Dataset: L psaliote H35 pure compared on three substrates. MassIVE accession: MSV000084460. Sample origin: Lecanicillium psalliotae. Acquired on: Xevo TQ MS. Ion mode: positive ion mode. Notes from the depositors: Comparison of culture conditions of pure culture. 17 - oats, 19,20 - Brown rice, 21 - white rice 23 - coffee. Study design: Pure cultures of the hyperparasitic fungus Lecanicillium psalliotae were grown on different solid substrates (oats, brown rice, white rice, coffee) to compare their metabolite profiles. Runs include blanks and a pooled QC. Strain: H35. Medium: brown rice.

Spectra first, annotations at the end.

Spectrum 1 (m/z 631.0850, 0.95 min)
peak_mz: 249.9981 | intensity: 107
peak_mz: 321.0227 | intensity: 90
peak_mz: 322.0179 | intensity: 248
peak_mz: 322.0313 | intensity: 97
peak_mz: 453.0364 | intensity: 346
peak_mz: 454.0361 | intensity: 172
peak_mz: 481.0327 | intensity: 999
peak_mz: 482.0352 | intensity: 122
peak_mz: 499.0468 | intensity: 156
peak_mz: 613.0737 | intensity: 330 | label: C17H16F3N8O14+ (loss of H2O)
Spectrum 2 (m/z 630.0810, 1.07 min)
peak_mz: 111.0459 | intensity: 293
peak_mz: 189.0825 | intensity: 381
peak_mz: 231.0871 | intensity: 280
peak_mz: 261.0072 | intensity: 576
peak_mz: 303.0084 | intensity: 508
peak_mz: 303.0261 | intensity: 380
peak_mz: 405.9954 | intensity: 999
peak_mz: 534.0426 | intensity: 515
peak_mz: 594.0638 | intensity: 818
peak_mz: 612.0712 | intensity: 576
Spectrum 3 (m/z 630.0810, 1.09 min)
peak_mz: 111.0434 | intensity: 482 | label: C6H7O2+
peak_mz: 188.9819 | intensity: 337
peak_mz: 261.0071 | intensity: 452
peak_mz: 303.0030 | intensity: 598
peak_mz: 303.0204 | intensity: 520
peak_mz: 405.9983 | intensity: 999
peak_mz: 421.9918 | intensity: 343
peak_mz: 576.0547 | intensity: 368
peak_mz: 594.0691 | intensity: 424
peak_mz: 612.0704 | intensity: 614 | label: C21H17F2N7O11P+ (loss of H2O)
Spectrum 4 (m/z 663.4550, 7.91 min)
peak_mz: 439.2041 | intensity: 105 | label: C26H32O4P+
peak_mz: 495.2647 | intensity: 906 | label: C30H40O4P+
peak_mz: 496.2701 | intensity: 303
peak_mz: 497.2750 | intensity: 43
peak_mz: 551.3282 | intensity: 999 | label: C34H48O4P+
peak_mz: 552.3342 | intensity: 376
peak_mz: 553.3334 | intensity: 73
peak_mz: 607.3922 | intensity: 685 | label: C38H56O4P+ (loss of C4H8)
peak_mz: 608.3973 | intensity: 244
peak_mz: 663.4563 | intensity: 331 | label: precursor
Spectrum 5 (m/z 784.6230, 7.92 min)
peak_mz: 86.0960 | intensity: 55 | label: C5H12N+
peak_mz: 124.9991 | intensity: 52
peak_mz: 184.0736 | intensity: 999 | label: C5H15NO4P+
peak_mz: 185.0751 | intensity: 147
peak_mz: 697.5282 | intensity: 64
peak_mz: 698.5424 | intensity: 42
Spectrum 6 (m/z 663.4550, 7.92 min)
peak_mz: 439.2017 | intensity: 102
peak_mz: 495.2680 | intensity: 950 | label: C30H40O4P+
peak_mz: 496.2658 | intensity: 295
peak_mz: 551.3282 | intensity: 999 | label: C34H48O4P+
peak_mz: 552.3292 | intensity: 441
peak_mz: 553.3539 | intensity: 51
peak_mz: 607.3907 | intensity: 738 | label: C38H56O4P+ (loss of C4H8)
peak_mz: 608.3934 | intensity: 305
peak_mz: 609.3962 | intensity: 70
peak_mz: 663.4503 | intensity: 313 | label: precursor
Spectrum 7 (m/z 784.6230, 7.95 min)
peak_mz: 86.0946 | intensity: 43
peak_mz: 125.0003 | intensity: 32
peak_mz: 184.0735 | intensity: 999 | label: C5H15NO4P+
peak_mz: 185.0773 | intensity: 135
peak_mz: 663.4489 | intensity: 37
peak_mz: 697.5355 | intensity: 121
peak_mz: 698.5234 | intensity: 35
peak_mz: 698.5539 | intensity: 37
Spectrum 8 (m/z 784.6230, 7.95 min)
peak_mz: 86.0980 | intensity: 72
peak_mz: 125.0017 | intensity: 38
peak_mz: 184.0734 | intensity: 999 | label: C5H15NO4P+
peak_mz: 185.0690 | intensity: 42
peak_mz: 185.0808 | intensity: 66 | label: C9H13O4+
peak_mz: 186.0789 | intensity: 51
peak_mz: 697.5527 | intensity: 39

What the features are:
1 (631.0850): Best formula C17H17F3N8O15 as [M+H]+; not identified further.
2 (630.0810): Ion C28H14F2N7O9+; neutral C28H13F2N7O9, RDBE 25; structure open.
3 (630.0810): Best formula C21H18F2N7O12P as [M+H]+; not identified further.
4 (663.4550): Level 2: Tris(2,4-di-tert-butylphenyl)phosphate | C42H63O4P | [M+H]+ | CC(C)(C)c1ccc(OP(=O)(Oc2ccc(C(C)(C)C)cc2C(C)(C)C)Oc2ccc(C(C)(C)C)cc2C(C)(C)C)c(C(C)(C)C)c1. Class: Organic acids and derivatives > Organic phosphoric acids and derivatives.
5 (784.6230): Composition C45H87NO7P+; not identified further. Class: Glycerophospholipids. Confidence 0.97.
6 (663.4550): Putatively Tris(2,4-di-tert-butylphenyl)phosphate (C42H63O4P, [M+H]+): CC(C)(C)c1cc(C(C)(C)C)ccc1OP(=O)(Oc1ccc(C(C)(C)C)cc1C(C)(C)C)Oc1ccc(C(C)(C)C)cc1C(C)(C)C
7 (784.6230): Precursor ion composition C45H87NO7P+; no structure assigned.
8 (784.6230): Composition C45H87NO7P+; not identified further. Class: Glycerophospholipids. Confidence 0.97.
